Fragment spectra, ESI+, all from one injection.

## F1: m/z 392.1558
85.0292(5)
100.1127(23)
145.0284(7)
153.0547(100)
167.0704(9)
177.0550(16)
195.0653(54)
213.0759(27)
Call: Ion formula C16H26NO10+; adduct and structure open. Class: Organooxygen compounds. tR 0.8 min.
Assigned peaks: 85.0292 = C4H5O2+; 145.0284 = C9H5O2+; 153.0547 = C8H9O3+; 167.0704 = C9H11O3+; 177.0550 = C10H9O3+; 195.0653 = C10H11O4+; 213.0759 = C10H13O5+

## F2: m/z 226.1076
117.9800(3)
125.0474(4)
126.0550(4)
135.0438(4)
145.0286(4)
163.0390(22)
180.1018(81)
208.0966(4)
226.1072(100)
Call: Likely formula C11H15NO4 ([M+H]+, ion C11H16NO4+). tR 0.8 min.
Assigned peaks: 126.0550 = C6H8NO2+; 135.0438 = C8H7O2+ (loss of C3H9NO2); 145.0286 = C9H5O2+ (loss of C2H11NO2); 163.0390 = C9H7O3+ (loss of C2H9NO); 180.1018 = C10H14NO2+ (loss of CH2O2); 208.0966 = C11H14NO3+ (loss of H2O); 226.1072 = C11H16NO4+ precursor
Ranked candidates for C11H15NO4 [M+H]+: CC(C)C(Nc1ccc(O)c(O)c1)C(=O)O (in silico) (0.12); other (0.88)

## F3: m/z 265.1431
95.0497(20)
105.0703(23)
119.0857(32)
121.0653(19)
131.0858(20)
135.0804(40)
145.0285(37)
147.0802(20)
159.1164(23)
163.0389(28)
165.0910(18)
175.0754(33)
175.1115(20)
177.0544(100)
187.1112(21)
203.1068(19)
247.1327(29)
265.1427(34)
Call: Ion formula C15H21O4+; adduct and structure open. tR 0.8 min.
Assigned peaks: 95.0497 = C6H7O+; 105.0703 = C8H9+; 119.0857 = C9H11+; 121.0653 = C8H9O+; 131.0858 = C10H11+; 135.0804 = C9H11O+; 145.0285 = C9H5O2+; 147.0802 = C10H11O+; 159.1164 = C12H15+; 163.0389 = C9H7O3+; 165.0910 = C10H13O2+; 175.0754 = C11H11O2+ (loss of C4H10O2); 175.1115 = C12H15O+ (loss of C3H6O3); 177.0544 = C10H9O3+ (loss of C5H12O); 203.1068 = C13H15O2+ (loss of C2H6O2); 247.1327 = C15H19O3+ (loss of H2O); 265.1427 = C15H21O4+ precursor

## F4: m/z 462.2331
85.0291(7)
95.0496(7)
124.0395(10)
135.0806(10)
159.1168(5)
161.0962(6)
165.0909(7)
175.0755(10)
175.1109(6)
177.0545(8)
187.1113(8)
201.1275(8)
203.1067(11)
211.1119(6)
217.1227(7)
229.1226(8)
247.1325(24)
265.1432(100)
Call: Likely formula C21H32O10 ([M+NH4]+, ion C21H36NO10+). Class: Prenol lipids. tR 0.8 min.
Assigned peaks: 85.0291 = C4H5O2+; 95.0496 = C6H7O+; 135.0806 = C9H11O+; 159.1168 = C12H15+; 161.0962 = C11H13O+; 165.0909 = C10H13O2+; 175.0755 = C11H11O2+; 177.0545 = C10H9O3+; 187.1113 = C13H15O+; 201.1275 = C14H17O+; 203.1067 = C13H15O2+; 211.1119 = C15H15O+; 217.1227 = C14H17O2+; 229.1226 = C15H17O2+; 247.1325 = C15H19O3+; 265.1432 = C15H21O4+
Ranked candidates for C21H32O10 [M+NH4]+: dihydrophaseic acid 4-O-glucoside, CC(C=CC1(O)C2(C)COC1(C)CC(OC1OC(CO)C(O)C(O)C1O)C2)=CC(=O)O (0.27); CC1C2(OC3OC(CO)C(O)C(O)C3O)CC34CC(=O)OC3(CC(O)C4C)C1(C)CO2 (0.05); other (0.68)

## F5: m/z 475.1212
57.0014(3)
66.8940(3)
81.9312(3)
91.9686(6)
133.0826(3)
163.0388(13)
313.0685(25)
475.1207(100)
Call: Ion formula C21H24NaO11+; adduct and structure open. tR 0.9 min.
Assigned peaks: 163.0388 = C9H7O3+; 313.0685 = C15H14NaO6+; 475.1207 = C21H24NaO11+ precursor

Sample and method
Sample origin: Solanum tuberosum
Acquired on: Orbitrap
Material: tuber skin (periderm)
Extract: methanol with 1% acetic acid
Accession: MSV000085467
